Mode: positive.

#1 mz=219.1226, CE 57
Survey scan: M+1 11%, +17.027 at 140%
113.0596 100 C6H9O2+
69.0336 18 C4H5O+
Call: C10H19O5+; most likely C10H18O5 as [M+H]+. No structure assigned. Retention time: 1.1 min.

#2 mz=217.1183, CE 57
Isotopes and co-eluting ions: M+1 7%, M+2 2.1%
104.0706 100 C4H10NO2+
86.0600 30 C4H8NO+
114.0551 29 C5H8NO2+
161.0265 4
Call: C9H17N2O4+; most likely C9H16N2O4 as [M+H]+. No structure assigned. Retention time: 1.3 min.
Chance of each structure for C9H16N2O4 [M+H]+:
- methyl (2S)-2-[[(2S)-2-acetamidopropanoyl]amino]propanoate, COC(=O)C(C)NC(=O)C(C)NC(C)=O, p=0.11
- ethyl 2-(2-acetamidopropanoylamino)acetate, CCOC(=O)CNC(=O)C(C)NC(C)=O, p=0.05
- none of these, p=0.84

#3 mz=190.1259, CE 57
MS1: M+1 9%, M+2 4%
190.1259 100 C9H20NOS+ precursor
134.0634 26 C5H12NOS+ (loss of C4H8)
78.0008 24 CH4NOS+
57.0701 16 C4H9+
59.9904 6 CH2NS+
86.0964 5 C5H12N+
148.0788 2 C6H14NOS+ (loss of C3H6)
Call: C9H20NOS+; most likely C9H19NOS as [M+H]+. No structure assigned. Retention time: 1.1 min.

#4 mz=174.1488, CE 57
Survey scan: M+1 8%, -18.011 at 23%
72.0444 100 C3H6NO+
156.1383 77 C9H18NO+ (loss of H2O)
114.0914 32 C6H12NO+ (loss of C3H8O)
55.0545 15 C4H7+
102.0914 11 C5H12NO+ (loss of C4H8O)
174.1491 9 C9H20NO2+ precursor
57.0701 6 C4H9+
128.1436 6 C8H18N+ (loss of CH2O2)
Call: C9H20NO2+; most likely C9H19NO2 as [M+H]+. No structure assigned. Retention time: 1.1 min.

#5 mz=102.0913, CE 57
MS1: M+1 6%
102.0914 100 C5H12NO+ precursor
74.0601 33 C3H8NO+ (loss of C2H4)
74.0964 10 C4H12N+ (loss of CO)
58.0653 8 C3H8N+ (loss of C2H4O)
60.0809 4 C3H10N+ (loss of C2H2O)
56.0497 3 C3H6N+ (loss of C2H6O)
72.0808 2 C4H10N+ (loss of CH2O)
Call: Composition C5H12NO+; not identified further. Class: Carboxylic acids and derivatives. Retention time: 1.1 min.

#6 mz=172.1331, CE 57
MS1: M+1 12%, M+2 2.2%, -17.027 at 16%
109.1012 100 C8H13+ (loss of CH5NO2)
67.0543 95 C5H7+
55.0544 21 C4H7+
155.1065 17 C9H15O2+ (loss of NH3)
81.0698 9 C6H9+ (loss of C3H9NO2)
95.0855 9 C7H11+ (loss of C2H7NO2)
172.1333 7 C9H18NO2+ precursor
137.0958 7 C9H13O+ (loss of H2O + NH3)
72.0444 6
83.0854 5 C6H11+ (loss of C3H7NO2)
119.0856 4 C9H11+ (loss of 2 H2O + NH3)
93.0700 4 C7H9+ (loss of C2H9NO2)
69.0697 4 C5H9+
Call: Composition C9H18NO2+; not identified further. Retention time: 1.2 min.

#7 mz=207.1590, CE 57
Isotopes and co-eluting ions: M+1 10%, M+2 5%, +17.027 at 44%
73.0648 100 C4H9O+
89.0597 51 C4H9O2+
59.0493 29 C3H7O+
57.0701 16 C4H9+
133.0859 10 C6H13O3+ (loss of C4H10O)
55.0544 10 C4H7+
101.0961 8 C6H13O+
151.0967 6 C6H15O4+ (loss of C4H8)
87.0439 5 C4H7O2+
Call: C10H23O4+; most likely C10H22O4 as [M+H]+. No structure assigned. Class: Organooxygen compounds. Retention time: 1.1 min.
Chance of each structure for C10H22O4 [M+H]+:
- COCC(C)OCC(C)OCC(C)O, p=0.23
- 3-[3-(3-methoxypropoxy)propoxy]propan-1-ol, COCCCOCCCOCCCO, p=0.05
- 1-[1-(2-methoxypropoxy)propan-2-yloxy]propan-2-ol, COC(C)COCC(C)OCC(C)O, p=0.03
- none of these, p=0.69

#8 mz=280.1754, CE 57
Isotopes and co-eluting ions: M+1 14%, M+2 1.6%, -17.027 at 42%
113.0597 100 C6H9O2+
69.0336 13 C4H5O+
263.1487 5 C12H23O6+ (loss of NH3)
Call: C12H26NO6+; most likely C12H22O6 as [M+NH4]+. No structure assigned. Retention time: 1.1 min.
Chance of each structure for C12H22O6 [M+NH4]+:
- C=C(C)C(=O)OCCOCCOCCOCCO, p=0.11
- O=C(OCCOCCOCCOCCO)C1CC1 (in silico), p=0.04
- none of these, p=0.85

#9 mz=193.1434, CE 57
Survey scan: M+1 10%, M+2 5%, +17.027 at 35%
59.0493 100 C3H7O+
57.0337 5 C3H5O+
117.0911 4 C6H13O2+ (loss of C3H8O2)
Call: C9H21O4+; most likely C9H20O4 as [M+H]+. No structure assigned. Class: Organooxygen compounds. Retention time: 1.2 min.
Chance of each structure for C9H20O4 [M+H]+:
- 2-[2-(2-hydroxypropoxy)propoxy]propan-1-ol, CC(O)COC(C)COC(C)CO, p=0.21
- 3-[3-(3-hydroxypropoxy)propoxy]propan-1-ol, OCCCOCCCOCCCO, p=0.13
- 1-[2-(2-hydroxypropoxy)propoxy]propan-2-ol, CC(O)COCC(C)OCC(C)O, p=0.05
- none of these, p=0.61

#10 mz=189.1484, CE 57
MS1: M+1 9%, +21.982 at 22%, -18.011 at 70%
71.0492 100 C4H7O+
171.1380 41 C10H19O2+ (loss of H2O)
67.0543 18 C5H7+
85.0648 15 C5H9O+
120.9651 13
121.9727 12
79.0542 11 C6H7+
61.9280 11
93.0701 10 C7H9+ (loss of C3H12O3)
135.1165 10 C10H15+ (loss of 3 H2O)
81.0700 8 C6H9+
69.0700 8 C5H9+
62.9358 8
107.0854 7 C8H11+ (loss of C2H10O3)
153.1275 7 C10H17O+ (loss of 2 H2O)
97.0648 6 C6H9O+ (loss of C4H12O2)
165.9626 6
118.9495 6
55.0545 5 C4H7+
Call: C10H21O3+; most likely C10H20O3 as [M+H]+. No structure assigned. Retention time: 1.3 min.
Chance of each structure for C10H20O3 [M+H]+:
- 10-Hydroxydecanoic acid, O=C(O)CCCCCCCCCO, p=0.06
- 2,6-Dimethyl-7-octene-2,3,6-triol, C=CC(C)(O)CCC(O)C(C)(C)O, p=0.04
- none of these, p=0.90

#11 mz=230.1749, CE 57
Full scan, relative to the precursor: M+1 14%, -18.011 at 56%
212.1644 100 C12H22NO2+ (loss of H2O)
55.0545 17 C4H7+
69.0700 15 C5H9+
83.0856 11 C6H11+
166.1591 9 C11H20N+ (loss of CH2O2 + H2O)
81.0699 9 C6H9+
149.1326 9 C11H17+ (loss of CH7NO3)
67.0543 8 C5H7+
93.0699 8 C7H9+
107.0855 5 C8H11+
57.0701 5 C4H9+
79.0543 5 C6H7+
184.1703 5 C11H22NO+ (loss of CH2O2)
97.0645 4 C6H9O+
Call: C12H24NO3+; most likely C12H23NO3 as [M+H]+. No structure assigned. Class: Fatty Acyls. Retention time: 1.4 min.
Chance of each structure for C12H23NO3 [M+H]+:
- 12-amino-12-oxododecanoic acid, NC(=O)CCCCCCCCCCC(=O)O (in silico), p=0.21
- none of these, p=0.79

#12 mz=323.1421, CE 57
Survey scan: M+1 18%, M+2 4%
323.1421 100 C16H23N2O3S+ precursor
120.0807 74 C8H10N+
130.0685 66 C6H12NS+
74.0059 54 C2H4NS+
220.0966 27 C12H14NO3+
113.0419 26 C6H9S+
306.1155 26 C16H20NO3S+ (loss of NH3)
174.0912 18 C11H12NO+
103.0542 18 C8H7+
166.0861 17 C9H12NO2+
82.0651 14 C5H8N+
79.0542 13 C6H7+
96.0807 12 C6H10N+
58.9952 12 C2H3S+
72.0808 11 C4H10N+
91.0542 11 C7H7+
70.0652 10 C4H8N+
87.0263 10 C4H7S+
55.0545 10 C4H7+
94.0653 8 C6H8N+
202.0867 5 C12H12NO2+
250.0527 5 C12H12NO3S+ (loss of C4H11N)
Call: C16H23N2O3S+; most likely C16H22N2O3S as [M+H]+. No structure assigned. Retention time: 1.4 min.

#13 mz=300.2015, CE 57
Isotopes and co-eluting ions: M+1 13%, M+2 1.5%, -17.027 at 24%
283.1749 100 C12H27O7+ (loss of NH3)
89.0597 87 C4H9O2+ (piece *CCOCCO)
133.0858 40 C6H13O3+ (piece *CCOCCOCCO)
177.1128 15
55.9345 4
Call: [M+NH4]+ of C12H26O7: Hexaethylene glycol, OCCOCCOCCOCCOCCOCCO. Class: Organooxygen compounds. Retention time: 1.4 min.
Chance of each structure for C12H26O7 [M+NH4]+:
- Hexaethylene glycol, OCCOCCOCCOCCOCCOCCO, p=0.93
- none of these, p=0.07

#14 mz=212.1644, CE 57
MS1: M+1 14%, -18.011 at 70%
212.1643 100 C12H22NO2+ precursor
166.1590 33 C11H20N+ (loss of CH2O2)
149.1323 26 C11H17+ (loss of CH5NO2)
69.0700 25 C5H9+
55.0544 25 C4H7+
83.0855 23 C6H11+
81.0699 19 C6H9+
184.1695 15 C11H22NO+ (loss of CO)
67.0544 14 C5H7+
167.1429 13 C11H19O+ (loss of CH3NO)
93.0699 13 C7H9+
79.0542 11 C6H7+
107.0857 10 C8H11+
194.1539 10 C12H20NO+ (loss of H2O)
57.0701 8 C4H9+
97.0648 8 C6H9O+
95.0858 7 C7H11+
55.0181 6 C3H3O+
100.0755 6 C5H10NO+
95.0490 6 C6H7O+
91.0540 6 C7H7+
111.0802 5 C7H11O+
Call: Composition C12H22NO2+; not identified further. Retention time: 1.4 min.

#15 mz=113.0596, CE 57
113.0597 100 C6H9O2+ precursor
69.0336 82 C4H5O+ (loss of C2H4O)
96.0890 22
71.9294 13
71.9402 10
72.9373 9
68.0576 5
90.9475 5
Call: Composition C6H9O2+; not identified further. Retention time: 1.0 min.
Chance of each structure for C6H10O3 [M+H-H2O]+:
- (Hydroxyethyl)methacrylate, C=C(C)C(=O)OCCO, p=0.30
- 2-hydroxyethyl but-2-enoate, CC=CC(=O)OCCO, p=0.03
- none of these, p=0.67

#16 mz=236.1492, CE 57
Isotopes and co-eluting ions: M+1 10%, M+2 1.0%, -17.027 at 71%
113.0597 100 C6H9O2+
69.0335 12 C4H5O+
Call: Composition C10H22NO5+; not identified further. Retention time: 1.1 min.

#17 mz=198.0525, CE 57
181.0259 100 C5H10O5P+ (loss of NH3)
55.0545 21 C4H7+
69.0701 9 C5H9+
83.0856 7
98.9842 7 H4O4P+ (loss of C5H9NO)
83.0491 6 C5H7O+
57.0700 6 C4H9+
97.1012 4
Call: Composition C5H13NO5P+; not identified further. Another ion of the same compound would help confirm this. Retention time: 1.2 min.

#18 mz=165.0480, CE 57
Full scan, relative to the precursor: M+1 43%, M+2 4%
165.0481 100 C8H9N2S+ precursor
107.0730 11 C7H9N+•
131.0606 11 C8H7N2+ (loss of H2S)
132.0682 10 C8H8N2+•
106.0651 9 C7H8N+ (loss of CHNS)
79.0542 5
150.0245 5 C7H6N2S+•
133.0759 3 C8H9N2+ (loss of S)
95.0491 1
53.0388 1
135.0963 1
Call: Level 3: C8H8N2S | [M+H]+ | 1-Methyl-1,3-dihydro-2H-benzimidazole-2-thione or isomer | Cn1c(=S)[nH]c2ccccc21. Retention time: 1.3 min.

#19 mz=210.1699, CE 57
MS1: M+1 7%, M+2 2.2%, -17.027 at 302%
59.0493 100 C3H7O+
117.0911 22 C6H13O2+ (loss of C3H11NO2)
87.0442 14 C4H7O2+
193.1435 13 C9H21O4+ (loss of NH3)
107.0704 10 C4H11O3+
186.9786 9
131.0704 7
95.0490 7 C6H7O+
57.0338 6 C3H5O+
53.0389 4 C4H5+
89.0598 4 C4H9O2+
Call: C9H24NO4+; most likely C9H20O4 as [M+NH4]+. No structure assigned. Class: Organooxygen compounds. Retention time: 1.2 min.
Chance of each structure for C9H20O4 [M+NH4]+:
- 1-[2-(2-hydroxypropoxy)propoxy]propan-2-ol, CC(O)COCC(C)OCC(C)O, p=0.14
- 3-[3-(3-hydroxypropoxy)propoxy]propan-1-ol, OCCCOCCCOCCCO, p=0.12
- 2-[2-(2-hydroxypropoxy)propoxy]propan-1-ol, CC(O)COC(C)COC(C)CO, p=0.07
- none of these, p=0.67

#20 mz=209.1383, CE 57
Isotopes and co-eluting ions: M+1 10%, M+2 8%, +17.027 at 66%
59.0493 100 C3H7O+
103.0753 88 C5H11O2+
89.0597 54 C4H9O2+
133.0859 22 C6H13O3+ (loss of C3H8O2)
209.1376 15 C9H21O5+ precursor
147.1018 9 C7H15O3+ (loss of C2H6O2)
Call: Composition C9H21O5+; not identified further. Class: Organooxygen compounds. Retention time: 1.2 min.

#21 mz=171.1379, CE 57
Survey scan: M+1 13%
71.0492 100 C4H7O+
171.1367 27 C10H19O2+ precursor
67.0544 18 C5H7+
85.0648 14 C5H9O+ (loss of C5H10O)
93.0699 13 C7H9+ (loss of C3H10O2)
79.0542 12 C6H7+ (loss of C4H12O2)
135.1168 10 C10H15+ (loss of 2 H2O)
55.0545 9 C4H7+
69.0700 8 C5H9+
72.0445 8
107.0855 7 C8H11+ (loss of C2H8O2)
81.0699 7 C6H9+ (loss of C4H10O2)
153.1273 6 C10H17O+ (loss of H2O)
91.0542 5 C7H7+ (loss of C3H12O2)
97.0649 5 C6H9O+ (loss of C4H10O)
89.0711 5
109.1010 4 C8H13+ (loss of C2H6O2)
83.0855 4 C6H11+ (loss of C4H8O2)
Call: Composition C10H19O2+; not identified further. Retention time: 1.4 min.

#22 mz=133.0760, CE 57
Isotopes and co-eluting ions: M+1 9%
133.0760 100 C8H9N2+ precursor
118.0525 7 C7H6N2+•
106.0652 6 C7H8N+ (loss of HCN)
79.0542 5 C6H7+ (loss of C2H2N2)
131.0604 2
95.0493 1
92.0495 1 C6H6N+ (loss of C2H3N)
53.0388 1 C4H5+ (loss of C4H4N2)
90.0343 1 C6H4N+ (loss of C2H5N)
65.0388 1 C5H5+ (loss of C3H4N2)
77.0391 1 C6H5+ (loss of C2H4N2)
Call: Composition C8H9N2+; not identified further. Retention time: 1.4 min.

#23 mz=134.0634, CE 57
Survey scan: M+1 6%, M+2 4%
134.0634 100 C5H12NOS+ precursor
88.0216 29 C3H6NS+ (loss of C2H6O)
59.9904 27 CH2NS+ (loss of C4H10O)
106.0322 18 C3H8NOS+ (loss of C2H4)
116.0529 10 C5H10NS+ (loss of H2O)
56.0497 6 C3H6N+ (loss of C2H6OS)
78.0009 4 CH4NOS+ (loss of C4H8)
105.0246 2
50.9901 1 H3OS+ (loss of C5H9N)
Call: C5H12NOS+; most likely C5H11NOS as [M+H]+. No structure assigned. Retention time: 1.3 min.

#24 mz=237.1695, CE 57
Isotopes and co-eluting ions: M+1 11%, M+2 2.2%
59.0493 100 C3H7O+
103.0753 33 C5H11O2+
117.0911 8 C6H13O2+
237.1700 6 C11H25O5+ precursor
161.1174 5 C8H17O3+ (loss of C3H8O2)
Call: C11H25O5+; most likely C11H24O5 as [M+H]+. No structure assigned. Class: Organooxygen compounds. Retention time: 1.2 min.

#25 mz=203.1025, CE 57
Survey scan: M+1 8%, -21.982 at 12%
114.0550 100 C5H8NO2+ (loss of C3H7NO2)
86.0600 90 C4H8NO+
90.0550 88 C3H8NO2+
86.0964 27 C5H12N+
72.0808 19 C4H10N+
185.1355 12
111.0438 9 C6H7O2+ (loss of C2H8N2O2)
129.0701 8
115.0559 8
72.0443 7 C3H6NO+
69.0701 7 C5H9+
55.0545 7 C4H7+
100.0212 6
55.0861 5
72.0859 5
Call: C8H15N2O4+; most likely C8H14N2O4 as [M+H]+. No structure assigned. Class: Carboxylic acids and derivatives. Retention time: 1.4 min.
Chance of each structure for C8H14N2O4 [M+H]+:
- 2-[[(2S)-2-acetamidopropanoyl]amino]propanoic acid, CC(=O)NC(C)C(=O)NC(C)C(=O)O, p=0.31
- none of these, p=0.69

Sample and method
Sample origin: Homo sapiens
Mass spectrometer: Thermo Q Exactive HF hybrid Orbitrap
Study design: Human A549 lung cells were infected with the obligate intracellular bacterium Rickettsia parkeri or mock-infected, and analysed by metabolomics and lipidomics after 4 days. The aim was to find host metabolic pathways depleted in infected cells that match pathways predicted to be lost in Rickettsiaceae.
This injection: strain: A549; treatment: mock infection (DMEM only); time: 4 days; material: A549 cells; genotype: Human
Data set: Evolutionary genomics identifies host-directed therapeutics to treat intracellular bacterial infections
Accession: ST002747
